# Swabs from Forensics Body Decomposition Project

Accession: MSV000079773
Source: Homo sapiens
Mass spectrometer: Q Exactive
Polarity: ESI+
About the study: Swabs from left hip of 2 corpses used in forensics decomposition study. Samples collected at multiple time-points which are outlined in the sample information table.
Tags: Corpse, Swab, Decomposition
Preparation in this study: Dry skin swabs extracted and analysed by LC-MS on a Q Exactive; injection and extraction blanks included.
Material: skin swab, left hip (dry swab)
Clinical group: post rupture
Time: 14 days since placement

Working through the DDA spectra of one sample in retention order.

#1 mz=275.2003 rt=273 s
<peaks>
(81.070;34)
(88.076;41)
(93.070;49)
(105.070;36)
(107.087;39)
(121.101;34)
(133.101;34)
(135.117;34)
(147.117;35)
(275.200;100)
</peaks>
Ion formula C18H27O2+; adduct and structure open.

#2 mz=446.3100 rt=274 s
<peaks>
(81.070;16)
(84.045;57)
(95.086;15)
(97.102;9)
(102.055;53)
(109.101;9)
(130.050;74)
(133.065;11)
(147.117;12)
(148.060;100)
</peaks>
C23H44NO7+; most likely C23H43NO7 as [M+H]+. No structure assigned. Class: Carboxylic acids and derivatives.
Ranked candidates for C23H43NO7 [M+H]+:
- CCCCCCCCC(O)C(O)CCCCCCCC(=O)NC(CCC(=O)O)C(=O)O (in silico) 6%
- O=C(O)CCC(NC(=O)CC(O)CCCCCCCCCCCCCCCO)C(=O)O (in silico) 5%
- CCCCCC(OC(=O)CCC(N)C(=O)O)C(O)CCCCCCCCCCC(=O)O 5%
- something else 84%

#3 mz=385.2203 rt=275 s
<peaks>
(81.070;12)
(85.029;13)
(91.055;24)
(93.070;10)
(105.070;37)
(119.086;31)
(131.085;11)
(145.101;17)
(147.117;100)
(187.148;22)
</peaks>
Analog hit: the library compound | CC(=O)CCC1=C(C)C(OC2OC(CO)C(O)C(O)C2O)C(O)CC1(C)C | [M+H-H2O]+ | delta +14.0157 | +CH2. That gives C20H33O7+. The formula is firmer than the structure.

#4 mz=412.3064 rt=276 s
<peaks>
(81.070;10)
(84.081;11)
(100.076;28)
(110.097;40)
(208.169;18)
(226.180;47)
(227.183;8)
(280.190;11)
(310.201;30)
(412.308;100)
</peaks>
C23H42NO5+ fits the precursor and fragments; [M+H]+ of C23H41NO5. Structure not assigned.

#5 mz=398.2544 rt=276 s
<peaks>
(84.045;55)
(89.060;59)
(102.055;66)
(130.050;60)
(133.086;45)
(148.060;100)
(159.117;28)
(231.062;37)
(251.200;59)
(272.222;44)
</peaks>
C21H36NO6+; most likely C21H35NO6 as [M+H]+. No structure assigned.

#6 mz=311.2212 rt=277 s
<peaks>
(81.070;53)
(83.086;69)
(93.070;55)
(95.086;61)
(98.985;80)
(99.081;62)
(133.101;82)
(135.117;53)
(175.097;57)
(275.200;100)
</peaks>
Ion formula C18H31O4+; adduct and structure open. Class: Fatty Acyls.

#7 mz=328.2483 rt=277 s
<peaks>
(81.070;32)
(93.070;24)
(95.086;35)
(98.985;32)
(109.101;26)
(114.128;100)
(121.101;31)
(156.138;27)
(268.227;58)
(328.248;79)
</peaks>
Ion formula C18H34NO4+; adduct and structure open.

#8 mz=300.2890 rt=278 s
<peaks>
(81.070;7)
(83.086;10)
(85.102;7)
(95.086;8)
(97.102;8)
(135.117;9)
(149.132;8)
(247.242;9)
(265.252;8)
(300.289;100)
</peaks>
Ion formula C18H38NO2+; adduct and structure open.

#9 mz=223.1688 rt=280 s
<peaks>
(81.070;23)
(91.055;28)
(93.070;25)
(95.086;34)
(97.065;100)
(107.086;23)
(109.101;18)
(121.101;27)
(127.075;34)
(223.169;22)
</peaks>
Ion formula C14H23O2+; adduct and structure open.

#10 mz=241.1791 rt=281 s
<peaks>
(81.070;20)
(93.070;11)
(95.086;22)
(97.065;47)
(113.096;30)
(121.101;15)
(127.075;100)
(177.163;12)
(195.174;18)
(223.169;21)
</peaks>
C14H25O3+; most likely C14H24O3 as [M+H]+. No structure assigned.

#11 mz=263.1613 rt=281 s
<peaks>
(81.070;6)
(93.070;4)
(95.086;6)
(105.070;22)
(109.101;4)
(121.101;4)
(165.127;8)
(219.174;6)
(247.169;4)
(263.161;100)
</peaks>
Ion formula C14H24NaO3+; adduct and structure open. Another ion of the same compound would help confirm this.

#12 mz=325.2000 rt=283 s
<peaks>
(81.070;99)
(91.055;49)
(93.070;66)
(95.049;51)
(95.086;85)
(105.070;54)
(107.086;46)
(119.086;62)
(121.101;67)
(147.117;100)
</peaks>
Ion formula C18H29O5+; adduct and structure open. Another ion of the same compound would help confirm this.

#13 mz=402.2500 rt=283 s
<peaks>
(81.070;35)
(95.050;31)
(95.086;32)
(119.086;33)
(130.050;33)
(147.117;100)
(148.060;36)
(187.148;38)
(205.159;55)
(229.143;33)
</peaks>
Ion formula C20H36NO7+; adduct and structure open.

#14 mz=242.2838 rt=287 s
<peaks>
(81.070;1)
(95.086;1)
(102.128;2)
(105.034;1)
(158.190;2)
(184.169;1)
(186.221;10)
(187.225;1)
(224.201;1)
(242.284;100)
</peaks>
Ion formula C16H36N+; adduct and structure open. Class: Organonitrogen compounds.

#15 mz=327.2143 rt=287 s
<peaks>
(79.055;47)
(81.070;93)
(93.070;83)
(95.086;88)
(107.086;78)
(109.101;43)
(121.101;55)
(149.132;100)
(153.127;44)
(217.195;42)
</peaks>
Best ion formula, uncertain: C18H31O5+. Another ion of the same compound would help confirm this.

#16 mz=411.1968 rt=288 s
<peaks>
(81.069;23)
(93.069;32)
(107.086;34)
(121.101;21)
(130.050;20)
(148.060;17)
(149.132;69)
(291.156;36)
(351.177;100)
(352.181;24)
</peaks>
C19H32NaO8+; most likely C19H32O8 as [M+Na]+. No structure assigned. Class: Carboxylic acids and derivatives.

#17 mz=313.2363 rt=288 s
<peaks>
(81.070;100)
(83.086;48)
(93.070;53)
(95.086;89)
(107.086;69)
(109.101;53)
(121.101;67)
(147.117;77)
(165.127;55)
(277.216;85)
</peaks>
Ion formula C18H33O4+; adduct and structure open.

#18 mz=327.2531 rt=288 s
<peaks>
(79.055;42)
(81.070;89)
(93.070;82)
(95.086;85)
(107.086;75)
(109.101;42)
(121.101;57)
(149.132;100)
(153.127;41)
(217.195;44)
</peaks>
Level 3: related to MG 18:2, with -C2H4 (-28.0313 Da). Ion C19H35O4+, neutral C19H34O4. The scaffold is a hypothesis.

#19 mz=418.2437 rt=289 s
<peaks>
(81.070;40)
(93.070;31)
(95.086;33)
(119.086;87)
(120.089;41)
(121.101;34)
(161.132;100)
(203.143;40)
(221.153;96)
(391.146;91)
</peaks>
C20H36NO8+; most likely C20H32O8 as [M+NH4]+. No structure assigned.

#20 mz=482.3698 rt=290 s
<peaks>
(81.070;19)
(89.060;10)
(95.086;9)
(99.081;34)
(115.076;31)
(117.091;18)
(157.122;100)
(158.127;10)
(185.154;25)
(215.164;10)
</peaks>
C24H52NO8+; most likely C24H48O8 as [M+NH4]+. No structure assigned.

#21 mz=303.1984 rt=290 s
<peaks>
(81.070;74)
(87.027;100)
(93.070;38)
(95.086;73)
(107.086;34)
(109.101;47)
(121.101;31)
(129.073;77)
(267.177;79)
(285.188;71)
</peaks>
Level 4: C16H31O3S+.

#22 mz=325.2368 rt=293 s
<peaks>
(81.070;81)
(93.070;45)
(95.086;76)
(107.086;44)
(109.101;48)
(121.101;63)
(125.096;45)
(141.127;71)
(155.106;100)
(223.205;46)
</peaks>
Ion formula C19H33O4+; adduct and structure open.

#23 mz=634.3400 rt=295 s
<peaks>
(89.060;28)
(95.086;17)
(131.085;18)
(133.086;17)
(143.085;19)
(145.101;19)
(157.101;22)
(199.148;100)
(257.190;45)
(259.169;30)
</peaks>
C30H52NO13+; most likely C30H48O13 as [M+NH4]+. No structure assigned.

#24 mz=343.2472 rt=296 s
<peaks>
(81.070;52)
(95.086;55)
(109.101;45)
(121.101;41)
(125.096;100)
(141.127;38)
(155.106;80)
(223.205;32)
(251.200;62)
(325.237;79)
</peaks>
C19H35O5+; most likely C19H34O5 as [M+H]+. No structure assigned.

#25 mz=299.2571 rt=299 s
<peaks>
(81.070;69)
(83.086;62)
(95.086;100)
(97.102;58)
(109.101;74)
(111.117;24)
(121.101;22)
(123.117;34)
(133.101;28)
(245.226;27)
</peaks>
Ion formula C18H35O3+; adduct and structure open.

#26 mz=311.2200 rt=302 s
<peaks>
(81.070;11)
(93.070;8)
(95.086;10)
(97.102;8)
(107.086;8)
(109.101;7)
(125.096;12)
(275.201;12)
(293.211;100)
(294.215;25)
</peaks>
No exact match. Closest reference: FA 18:2;O ([M+H]+ 297.2424), shifted by +13.9793 (+O -H2). So [M+H]+ of C18H30O4. Treat the relationship as a lead only.

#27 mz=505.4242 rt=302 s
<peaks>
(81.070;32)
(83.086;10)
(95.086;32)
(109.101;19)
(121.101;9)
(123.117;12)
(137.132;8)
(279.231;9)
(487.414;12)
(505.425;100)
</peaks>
Ion formula C32H57O4+; adduct and structure open.

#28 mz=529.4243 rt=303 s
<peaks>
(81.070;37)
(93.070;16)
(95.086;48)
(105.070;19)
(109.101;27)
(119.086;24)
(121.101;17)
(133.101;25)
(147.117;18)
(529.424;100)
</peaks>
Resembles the [M+H-H2O]+ spectrum of Panaxatriol (CC1(C)CCCC(C)(C2CCC3(C)C2C(O)CC2C4(C)CCC(O)C(C)(C)C4C(O)CC23C)O1, m/z 459.3833); the precursor differs by +C4H6O. That gives C34H57O4+. The formula is firmer than the structure.

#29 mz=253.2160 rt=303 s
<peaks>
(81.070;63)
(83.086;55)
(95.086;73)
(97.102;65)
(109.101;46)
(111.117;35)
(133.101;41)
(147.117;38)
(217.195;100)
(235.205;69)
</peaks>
Ion formula C16H29O2+; adduct and structure open. Class: Fatty Acyls.

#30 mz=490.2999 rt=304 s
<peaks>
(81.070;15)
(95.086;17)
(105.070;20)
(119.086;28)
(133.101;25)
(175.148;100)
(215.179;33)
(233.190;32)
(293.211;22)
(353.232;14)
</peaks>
C24H44NO9+; most likely C24H40O9 as [M+NH4]+. No structure assigned.

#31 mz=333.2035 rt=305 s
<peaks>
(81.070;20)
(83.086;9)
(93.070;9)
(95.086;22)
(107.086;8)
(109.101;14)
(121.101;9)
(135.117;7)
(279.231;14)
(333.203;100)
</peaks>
C18H30NaO4+; most likely C18H30O4 as [M+Na]+. No structure assigned.

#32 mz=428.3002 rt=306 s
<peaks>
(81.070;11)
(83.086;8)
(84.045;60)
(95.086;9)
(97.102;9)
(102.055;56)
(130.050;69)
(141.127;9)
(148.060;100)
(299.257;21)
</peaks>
C23H42NO6+; most likely C23H41NO6 as [M+H]+. No structure assigned.

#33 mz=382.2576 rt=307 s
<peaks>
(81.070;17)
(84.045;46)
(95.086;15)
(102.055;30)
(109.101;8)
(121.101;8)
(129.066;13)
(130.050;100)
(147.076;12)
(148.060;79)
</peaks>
C21H36NO5+; most likely C21H35NO5 as [M+H]+. No structure assigned. Class: Carboxylic acids and derivatives.

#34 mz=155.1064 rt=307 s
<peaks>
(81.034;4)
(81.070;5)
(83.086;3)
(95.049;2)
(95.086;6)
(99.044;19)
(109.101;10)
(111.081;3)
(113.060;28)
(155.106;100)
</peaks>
Ion formula C9H15O2+; adduct and structure open.

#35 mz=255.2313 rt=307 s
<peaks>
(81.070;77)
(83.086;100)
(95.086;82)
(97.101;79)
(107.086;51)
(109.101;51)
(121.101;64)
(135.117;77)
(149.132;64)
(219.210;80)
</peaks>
Ion formula C16H31O2+; adduct and structure open. Class: Fatty Acyls.

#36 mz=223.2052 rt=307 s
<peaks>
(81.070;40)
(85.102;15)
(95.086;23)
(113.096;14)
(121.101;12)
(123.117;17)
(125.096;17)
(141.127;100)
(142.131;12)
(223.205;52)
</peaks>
Ion formula C15H27O+; adduct and structure open.

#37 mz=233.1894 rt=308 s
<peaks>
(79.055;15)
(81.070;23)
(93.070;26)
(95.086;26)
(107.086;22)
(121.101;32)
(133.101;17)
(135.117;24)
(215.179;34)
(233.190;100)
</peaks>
Ion formula C16H25O+; adduct and structure open.

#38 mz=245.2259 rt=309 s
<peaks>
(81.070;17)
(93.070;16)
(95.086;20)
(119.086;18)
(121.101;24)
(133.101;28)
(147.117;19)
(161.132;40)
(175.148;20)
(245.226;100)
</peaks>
Ion formula C18H29+; adduct and structure open.
